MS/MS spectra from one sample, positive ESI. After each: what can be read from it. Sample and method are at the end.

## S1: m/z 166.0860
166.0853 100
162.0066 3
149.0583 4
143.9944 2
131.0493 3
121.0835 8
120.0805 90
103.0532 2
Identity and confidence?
C9H11NO2, seen as [M+H]+; assigned to Phenylalanine, NC(Cc1ccccc1)C(=O)O. Class: Carboxylic acids and derivatives. (p = 0.93). Retention 0.8 min.
Peak assignments: 120.0805: C8H10N+ phenylalanine immonium; 149.0583: C9H9O2+ (NH3 lost); 166.0853: C9H12NO2+ (precursor)
Ranked candidates for C9H11NO2 [M+H]+: Phenylalanine, NC(Cc1ccccc1)C(=O)O, p=93%; other, p=7%

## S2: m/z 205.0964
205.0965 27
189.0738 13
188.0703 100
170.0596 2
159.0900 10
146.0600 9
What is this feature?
Ion formula C11H13N2O2+; adduct and structure open. Class: Indoles and derivatives. (p = 1.00). Retention 1.8 min.
Peak assignments: 146.0600: C9H8NO+ (C2H5NO lost); 188.0703: C11H10NO2+ (NH3 lost); 205.0965: C11H13N2O2+ (precursor)

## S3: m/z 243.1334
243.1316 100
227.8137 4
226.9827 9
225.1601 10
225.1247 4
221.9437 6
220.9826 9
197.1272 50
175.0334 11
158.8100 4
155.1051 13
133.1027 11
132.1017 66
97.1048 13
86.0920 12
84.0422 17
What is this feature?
Ion C11H19N2O4+, likely [M+H]+ of C11H18N2O4; structure open. Class: Carboxylic acids and derivatives. (p = 0.97). Retention 2.5 min.
Peak assignments: 132.1017: C6H14NO2+; 197.1272: C10H17N2O2+ (CH2O2 lost); 225.1247: C11H17N2O3+ (H2O lost); 243.1316: C11H19N2O4+ (precursor)
Ranked candidates for C11H18N2O4 [M+H]+: Pyroglutamylleucine, CC(C)CC(NC(=O)C1CCC(=O)N1)C(=O)O, p=35%; PyroglutamylIsoleucine, CCC(C)C(NC(=O)C1CCC(=O)N1)C(=O)O, p=5%; 2-[(5-oxopyrrolidine-2-carbonyl)amino]hexanoic acid, CCCCC(NC(=O)C1CCC(=O)N1)C(=O)O, p=5%; other, p=55%

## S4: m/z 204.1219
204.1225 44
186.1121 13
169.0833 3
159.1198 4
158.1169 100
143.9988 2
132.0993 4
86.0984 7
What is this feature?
Ion formula C9H18NO4+; adduct and structure open. Class: Carboxylic acids and derivatives. (p = 0.92). Retention 2.7 min.
Peak assignments: 158.1169: C8H16NO2+ (CH2O2 lost); 186.1121: C9H16NO3+ (H2O lost); 204.1225: C9H18NO4+ (precursor)

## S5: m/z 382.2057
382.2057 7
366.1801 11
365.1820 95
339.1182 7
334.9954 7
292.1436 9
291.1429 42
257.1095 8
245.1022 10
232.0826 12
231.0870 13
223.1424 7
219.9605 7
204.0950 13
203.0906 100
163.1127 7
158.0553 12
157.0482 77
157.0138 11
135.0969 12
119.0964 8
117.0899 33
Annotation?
Ion C16H32NO9+, likely [M+NH4]+ of C16H28O9; structure open. (p = 0.91). Retention 4.0 min.
Peak assignments: 117.0899: C6H13O2+; 157.0138: C6H5O5+; 157.0482: C7H9O4+; 163.1127: C11H15O+; 203.0906: C9H15O5+; 291.1429: C13H23O7+ (C3H9NO2 lost); 365.1820: C16H29O9+ (NH3 lost); 382.2057: C16H32NO9+ (precursor)

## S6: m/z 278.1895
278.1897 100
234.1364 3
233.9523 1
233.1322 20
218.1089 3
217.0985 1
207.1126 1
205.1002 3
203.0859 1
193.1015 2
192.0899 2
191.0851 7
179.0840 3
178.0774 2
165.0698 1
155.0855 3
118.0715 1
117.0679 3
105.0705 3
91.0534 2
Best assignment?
Ion formula C20H24N+; adduct and structure open. Class: Dibenzocycloheptenes. (p = 1.00). Retention 4.2 min.
Peak assignments: 91.0534: C7H7+; 105.0705: C8H9+; 155.0855: C12H11+; 179.0840: C14H11+ (C6H13N lost); 191.0851: C15H11+ (C5H13N lost); 193.1015: C15H13+ (C5H11N lost); 205.1002: C16H13+ (C4H11N lost); 218.1089: C17H14+•; 233.1322: C18H17+ (C2H7N lost); 278.1897: C20H24N+ (precursor)

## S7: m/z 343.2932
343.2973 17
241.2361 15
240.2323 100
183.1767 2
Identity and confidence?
Ion formula C19H39N2O3+; adduct and structure open. Class: Carboxylic acids and derivatives. (p = 1.00). Retention 4.7 min.
Peak assignments: 240.2323: C15H30NO+; 343.2973: C19H39N2O3+ (precursor)

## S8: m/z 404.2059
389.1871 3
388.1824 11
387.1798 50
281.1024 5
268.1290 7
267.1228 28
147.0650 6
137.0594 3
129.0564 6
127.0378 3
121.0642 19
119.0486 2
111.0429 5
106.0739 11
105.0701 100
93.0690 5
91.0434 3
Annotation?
Ion C22H30NO6+, likely [M+NH4]+ of C22H26O6; structure open. (p = 0.96). Retention 4.8 min.
Peak assignments: 93.0690: C7H9+; 105.0701: C8H9+; 111.0429: C6H7O2+; 121.0642: C8H9O+; 147.0650: C6H11O4+; 267.1228: C14H19O5+; 281.1024: C14H17O6+; 387.1798: C22H27O6+ (NH3 lost)
Ranked candidates for C22H26O6 [M+NH4]+: Cc1ccc(C2OC3COC(c4ccc(C)cc4)OC3C(C(O)CO)O2)cc1, p=47%; Cc1cccc(C2OC3COC(c4cccc(C)c4)OC3C(C(O)CO)O2)c1, p=6%; Cc1ccccc1C1OC2COC(c3ccccc3C)OC2C(C(O)CO)O1, p=5%; Cc1ccc(C2OCC(C3OC(c4ccc(C)cc4)OC3C(O)CO)O2)cc1, p=4%; other, p=38%

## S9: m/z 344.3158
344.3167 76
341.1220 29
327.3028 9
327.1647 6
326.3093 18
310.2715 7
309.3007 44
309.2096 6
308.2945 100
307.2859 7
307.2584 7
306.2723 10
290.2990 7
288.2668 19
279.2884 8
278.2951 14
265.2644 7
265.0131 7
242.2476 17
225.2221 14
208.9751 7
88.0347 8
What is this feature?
Ion formula C20H42NO3+; adduct and structure open. (p = 0.99). Retention 5.4 min.
Peak assignments: 225.2221: C15H29O+; 242.2476: C15H32NO+; 308.2945: C20H38NO+ (2 H2O lost); 310.2715: C19H36NO2+ (CH6O lost); 344.3167: C20H42NO3+ (precursor)

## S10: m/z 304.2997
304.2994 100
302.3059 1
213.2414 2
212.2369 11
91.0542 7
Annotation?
Benzododecinium, CCCCCCCCCCCC[N+](C)(C)Cc1ccccc1 or a close isomer (C21H38N, [M]+). Class: Benzene and substituted derivatives. (p = 0.96). Retention 5.6 min.
Peak assignments: 91.0542: C7H7+; 212.2369: C14H30N+ (C7H8 lost); 304.2994: C21H38N+ (precursor)
Ranked candidates for C21H38N [M]+: Benzododecinium, CCCCCCCCCCCC[N+](C)(C)Cc1ccccc1, p=96%; other, p=4%

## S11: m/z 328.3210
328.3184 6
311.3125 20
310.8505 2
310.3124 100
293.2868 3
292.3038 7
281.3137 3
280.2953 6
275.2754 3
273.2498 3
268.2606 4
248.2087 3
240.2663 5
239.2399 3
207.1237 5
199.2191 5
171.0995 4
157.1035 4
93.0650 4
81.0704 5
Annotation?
Ion formula C20H42NO2+; adduct and structure open. (p = 0.99). Retention 6.0 min.
Peak assignments: 81.0704: C6H9+; 310.3124: C20H40NO+ (H2O lost); 328.3184: C20H42NO2+ (precursor)
Ranked candidates for C20H41NO2 [M+H]+: N,N-Dimethylsphingosine, CCCCCCCCCCCCCC=CC(O)C(CO)N(C)C, p=19%; NAE 18:0, CCCCCCCCCCCCCCCCCC(=O)NCCO, p=4%; 2-(methylamino)nonadec-4-ene-1,3-diol, CCCCCCCCCCCCCCC=CC(O)C(CO)NC, p=3%; other, p=74%

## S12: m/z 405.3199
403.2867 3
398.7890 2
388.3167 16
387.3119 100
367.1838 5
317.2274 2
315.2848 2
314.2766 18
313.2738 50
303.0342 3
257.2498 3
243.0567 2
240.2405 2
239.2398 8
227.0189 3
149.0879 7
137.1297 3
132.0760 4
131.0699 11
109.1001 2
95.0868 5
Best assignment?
Ion C22H45O6+, likely [M+H]+ of C22H44O6; structure open. (p = 0.97). Retention 6.8 min.
Peak assignments: 131.0699: C6H11O3+; 313.2738: C19H37O3+ (C3H8O3 lost); 387.3119: C22H43O5+ (H2O lost)
Ranked candidates for C22H44O6 [M+H]+: [3-(2,3-dihydroxypropoxy)-2-hydroxypropyl] hexadecanoate, CCCCCCCCCCCCCCCC(=O)OCC(O)COCC(O)CO, p=45%; other, p=55%

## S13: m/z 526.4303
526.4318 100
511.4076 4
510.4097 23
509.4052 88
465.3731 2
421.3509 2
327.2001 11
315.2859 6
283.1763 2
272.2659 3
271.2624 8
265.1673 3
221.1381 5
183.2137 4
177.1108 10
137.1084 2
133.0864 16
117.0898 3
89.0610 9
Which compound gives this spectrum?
Ion C27H60NO8+, likely [M+NH4]+ of C27H56O8; structure open. Class: Organooxygen compounds. (p = 0.91). Retention 6.9 min.
Peak assignments: 271.2624: C17H35O2+; 327.2001: C14H31O8+; 509.4052: C27H57O8+ (NH3 lost); 526.4318: C27H60NO8+ (precursor)
Ranked candidates for C27H56O8 [M+NH4]+: CCCCCCCCCCCCCOCCOCCOCCOCCOCCOCCOCCO, p=23%; CC(C)CCCCCCCCCCOCCOCCOCCOCCOCCOCCOCCO, p=16%; other, p=61%

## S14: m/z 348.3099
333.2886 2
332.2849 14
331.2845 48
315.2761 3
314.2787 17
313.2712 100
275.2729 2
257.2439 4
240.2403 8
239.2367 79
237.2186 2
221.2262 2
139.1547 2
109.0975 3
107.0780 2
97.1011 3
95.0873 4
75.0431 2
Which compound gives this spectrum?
[M+NH4]+ of C19H38O4. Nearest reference: MG 16:0; the fit is partial. The spectrum gives chain length, not branching or attachment site. Belongs to monoacylglycerol. Retention 7.1 min.
Peak assignments: 75.0431: C3H7O2+; 97.1011: C7H13+; 221.2262: C16H29+; 239.2367: C16H31O+; 313.2712: C19H37O3+ (H2O + NH3 lost); 331.2845: C19H39O4+ (NH3 lost)

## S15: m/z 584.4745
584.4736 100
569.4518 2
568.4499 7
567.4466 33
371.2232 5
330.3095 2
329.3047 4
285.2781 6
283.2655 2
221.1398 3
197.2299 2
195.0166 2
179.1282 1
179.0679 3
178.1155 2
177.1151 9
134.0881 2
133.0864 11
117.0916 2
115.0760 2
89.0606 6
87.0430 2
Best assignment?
Ion formula C30H66NO9+; adduct and structure open. Class: Organooxygen compounds. (p = 0.96). Retention 7.2 min.
Peak assignments: 87.0430: C4H7O2+; 89.0606: C4H9O2+; 115.0760: C6H11O2+; 117.0916: C6H13O2+; 133.0864: C6H13O3+; 177.1151: C11H15NO+•; 179.1282: C8H19O4+; 221.1398: C10H21O5+; 285.2781: C18H37O2+; 567.4466: C30H63O9+ (NH3 lost); 584.4736: C30H66NO9+ (precursor)

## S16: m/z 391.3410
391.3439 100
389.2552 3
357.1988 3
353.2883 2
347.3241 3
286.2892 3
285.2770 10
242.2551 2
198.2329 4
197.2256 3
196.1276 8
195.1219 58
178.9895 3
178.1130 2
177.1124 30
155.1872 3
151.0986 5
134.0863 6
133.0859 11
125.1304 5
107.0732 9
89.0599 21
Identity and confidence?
Ion C22H47O5+, likely [M+H]+ of C22H46O5; structure open. Class: Organooxygen compounds. (p = 0.95). Retention 7.3 min.
Peak assignments: 195.1219: C8H19O5+; 197.2256: C14H29+; 285.2770: C18H37O2+; 391.3439: C22H47O5+ (precursor)
Ranked candidates for C22H46O5 [M+H]+: 2-[2-[2-(2-tetradecoxyethoxy)ethoxy]ethoxy]ethanol, CCCCCCCCCCCCCCOCCOCCOCCOCCO, p=48%; other, p=52%

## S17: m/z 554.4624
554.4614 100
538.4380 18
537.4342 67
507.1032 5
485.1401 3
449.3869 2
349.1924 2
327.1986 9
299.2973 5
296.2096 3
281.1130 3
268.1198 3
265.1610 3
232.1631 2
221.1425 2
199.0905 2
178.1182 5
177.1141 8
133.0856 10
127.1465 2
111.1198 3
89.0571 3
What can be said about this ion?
Ion formula C29H64NO8+; adduct and structure open. Another ion of the same compound would help confirm this. (p = 0.92). Retention 7.5 min.
Peak assignments: 327.1986: C14H31O8+; 537.4342: C29H61O8+ (NH3 lost); 554.4614: C29H64NO8+ (precursor)

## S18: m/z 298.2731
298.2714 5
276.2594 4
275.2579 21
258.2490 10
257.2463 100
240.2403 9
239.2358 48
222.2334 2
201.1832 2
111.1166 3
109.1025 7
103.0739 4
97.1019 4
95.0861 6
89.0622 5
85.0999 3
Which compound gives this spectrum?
Ion formula C18H36NO2+; adduct and structure open. (p = 0.95). Retention 7.5 min.
Peak assignments: 95.0861: C7H11+; 239.2358: C16H31O+ (C2H5NO lost); 257.2463: C16H33O2+ (C2H3N lost); 298.2714: C18H36NO2+ (precursor)

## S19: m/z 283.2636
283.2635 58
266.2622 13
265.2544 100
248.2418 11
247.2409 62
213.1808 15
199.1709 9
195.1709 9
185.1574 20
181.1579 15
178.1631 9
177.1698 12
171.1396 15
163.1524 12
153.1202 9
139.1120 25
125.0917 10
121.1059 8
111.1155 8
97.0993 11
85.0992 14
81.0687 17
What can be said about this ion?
Ion formula C18H35O2+; adduct and structure open. (p = 1.00). Retention 7.6 min.
Peak assignments: 81.0687: C6H9+; 111.1155: C8H15+; 139.1120: C9H15O+; 181.1579: C12H21O+; 247.2409: C18H31+ (2 H2O lost); 265.2544: C18H33O+ (H2O lost); 283.2635: C18H35O2+ (precursor)

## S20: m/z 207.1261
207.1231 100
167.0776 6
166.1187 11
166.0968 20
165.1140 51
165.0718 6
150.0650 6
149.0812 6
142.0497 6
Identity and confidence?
Ion formula C10H15N4O+; adduct and structure open. (p = 0.91). Retention 7.7 min.
Peak assignments: 149.0812: C7H9N4+ (C3H6O lost); 150.0650: C7H8N3O+ (C3H7N lost); 165.1140: C8H13N4+ (C2H2O lost); 166.0968: C8H12N3O+ (C2H3N lost); 207.1231: C10H15N4O+ (precursor)

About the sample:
Organism: Homo sapiens
Mass spectrometer: maXis
Preparation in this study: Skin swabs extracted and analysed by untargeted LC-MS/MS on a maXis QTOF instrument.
Material: skin swab
Clinical group: psoriasis
Project: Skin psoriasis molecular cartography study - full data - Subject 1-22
